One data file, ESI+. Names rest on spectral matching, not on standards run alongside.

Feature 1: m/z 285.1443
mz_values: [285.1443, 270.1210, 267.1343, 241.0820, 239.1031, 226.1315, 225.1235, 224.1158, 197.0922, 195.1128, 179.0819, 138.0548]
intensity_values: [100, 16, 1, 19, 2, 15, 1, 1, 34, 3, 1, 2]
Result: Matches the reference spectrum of Palythene. Formula C13H20N2O5, ion [M+H]+, structure CC=CNC1=C(OC)C(=NCC(=O)O)CC(O)(CO)C1. Could also be CCC=NC1=C(OC)C(=NCC(=O)O)CC(O)(CO)C1. Class: Carboxylic acids and derivatives. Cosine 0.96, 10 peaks. It comes off at 1.3 min.
Peak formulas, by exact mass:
- m/z 285.1443 precursor
- m/z 270.1210 C12H18N2O5+•
- m/z 267.1343 C13H19N2O4+ (H2O lost)
- m/z 241.0820 C10H13N2O5+ (C3H8 lost)
- m/z 239.1031 C11H15N2O4+ (C2H6O lost)
- m/z 226.1315 C11H18N2O3+•
- m/z 197.0922 C9H13N2O3+ (C4H8O2 lost)
- m/z 195.1128 C10H15N2O2+ (C3H6O3 lost)
- m/z 179.0819 C9H11N2O2+
- m/z 138.0548 C7H8NO2+

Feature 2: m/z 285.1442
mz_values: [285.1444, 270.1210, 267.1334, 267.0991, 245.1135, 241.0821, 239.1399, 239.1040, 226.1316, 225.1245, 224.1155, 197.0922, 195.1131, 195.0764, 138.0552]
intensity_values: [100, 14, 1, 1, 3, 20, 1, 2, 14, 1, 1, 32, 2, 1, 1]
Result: C13H20N2O5, seen as [M+H]+. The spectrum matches Palythene, CC=CNC1=C(OC)C(=NCC(=O)O)CC(O)(CO)C1 (MSI level 2). The spectrum does not separate it from CCC=NC1=C(OC)C(=NCC(=O)O)CC(O)(CO)C1. Belongs to Carboxylic acids and derivatives. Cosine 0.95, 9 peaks. It comes off at 1.4 min.
Peak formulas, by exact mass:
- m/z 285.1444 precursor
- m/z 270.1210 C12H18N2O5+•
- m/z 267.1334 C13H19N2O4+ (H2O lost)
- m/z 241.0821 C10H13N2O5+ (C3H8 lost)
- m/z 226.1316 C11H18N2O3+•
- m/z 197.0922 C9H13N2O3+ (C4H8O2 lost)
- m/z 195.1131 C10H15N2O2+ (C3H6O3 lost)
- m/z 138.0552 C7H8NO2+

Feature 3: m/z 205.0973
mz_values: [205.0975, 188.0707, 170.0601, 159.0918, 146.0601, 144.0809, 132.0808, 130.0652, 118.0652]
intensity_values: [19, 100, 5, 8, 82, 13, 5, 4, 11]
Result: Putatively Tryptophan (C11H12N2O2, [M+H]+): NC(Cc1c[nH]c2ccccc12)C(=O)O Alternative with the same formula: O=C(O)CNCc1c[nH]c2ccccc12. Class: Organoheterocyclic compounds > Indoles and derivatives. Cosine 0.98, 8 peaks. It comes off at 2.5 min.
Peak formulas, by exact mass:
- m/z 205.0975 precursor
- m/z 188.0707 C11H10NO2+ (NH3 lost)
- m/z 170.0601 C11H8NO+ (H2O + NH3 lost)
- m/z 159.0918 C10H11N2+ (CH2O2 lost)
- m/z 146.0601 C9H8NO+ (C2H5NO lost)
- m/z 144.0809 C10H10N+ (CH3NO2 lost)
- m/z 132.0808 C9H10N+ (C2H3NO2 lost)
- m/z 130.0652 C9H8N+ (C2H5NO2 lost)
- m/z 118.0652 C8H8N+ (C3H5NO2 lost)

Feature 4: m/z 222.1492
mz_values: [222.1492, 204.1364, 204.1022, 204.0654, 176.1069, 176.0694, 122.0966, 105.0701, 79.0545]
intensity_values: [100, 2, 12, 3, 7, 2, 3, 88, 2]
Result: C13H19NO2, [M+H]+: 3-hydroxypentanoyl phenethylamine or an isomer (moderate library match). CCC(O)CC(=O)NCCc1ccccc1. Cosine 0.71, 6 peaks. It comes off at 2.8 min.
Peak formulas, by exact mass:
- m/z 222.1492 precursor
- m/z 122.0966 C8H12N+
- m/z 105.0701 C8H9+
- m/z 79.0545 C6H7+

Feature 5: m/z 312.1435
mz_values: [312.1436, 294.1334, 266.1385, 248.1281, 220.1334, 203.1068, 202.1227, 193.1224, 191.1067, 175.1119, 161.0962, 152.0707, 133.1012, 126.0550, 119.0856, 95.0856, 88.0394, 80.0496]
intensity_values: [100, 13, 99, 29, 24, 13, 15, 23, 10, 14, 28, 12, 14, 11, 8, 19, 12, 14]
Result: C15H21NO6, seen as [M+H]+. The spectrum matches 3-Pyrrolidineacetic acid, 2-carboxy-4-[(1Z,3E,5R)-5-carboxy-1-methyl-1,3-hexadien-1-yl]-, (2S,3S,4S)-, CC(=CC=CC(C)C(=O)O)C1CNC(C(=O)O)C1CC(=O)O (MSI level 2). It comes off at 3.2 min.
Peak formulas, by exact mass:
- m/z 312.1436 precursor
- m/z 294.1334 C15H20NO5+ (H2O lost)
- m/z 266.1385 C14H20NO4+ (CH2O2 lost)
- m/z 248.1281 C14H18NO3+ (CH2O2 + H2O lost)
- m/z 220.1334 C13H18NO2+ (C2H4O4 lost)
- m/z 203.1068 C13H15O2+
- m/z 202.1227 C13H16NO+
- m/z 193.1224 C12H17O2+
- m/z 191.1067 C12H15O2+
- m/z 175.1119 C12H15O+
- m/z 161.0962 C11H13O+
- m/z 152.0707 C8H10NO2+
- m/z 133.1012 C10H13+
- m/z 126.0550 C6H8NO2+
- m/z 119.0856 C9H11+
- m/z 95.0856 C7H11+
- m/z 88.0394 C3H6NO2+
- m/z 80.0496 C5H6N+

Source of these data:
Source given for the study: environmental samples
MS platform: Q Exactive
Method: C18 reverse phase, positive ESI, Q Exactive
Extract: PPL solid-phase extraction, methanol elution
Material: seawater dissolved organic matter
Study: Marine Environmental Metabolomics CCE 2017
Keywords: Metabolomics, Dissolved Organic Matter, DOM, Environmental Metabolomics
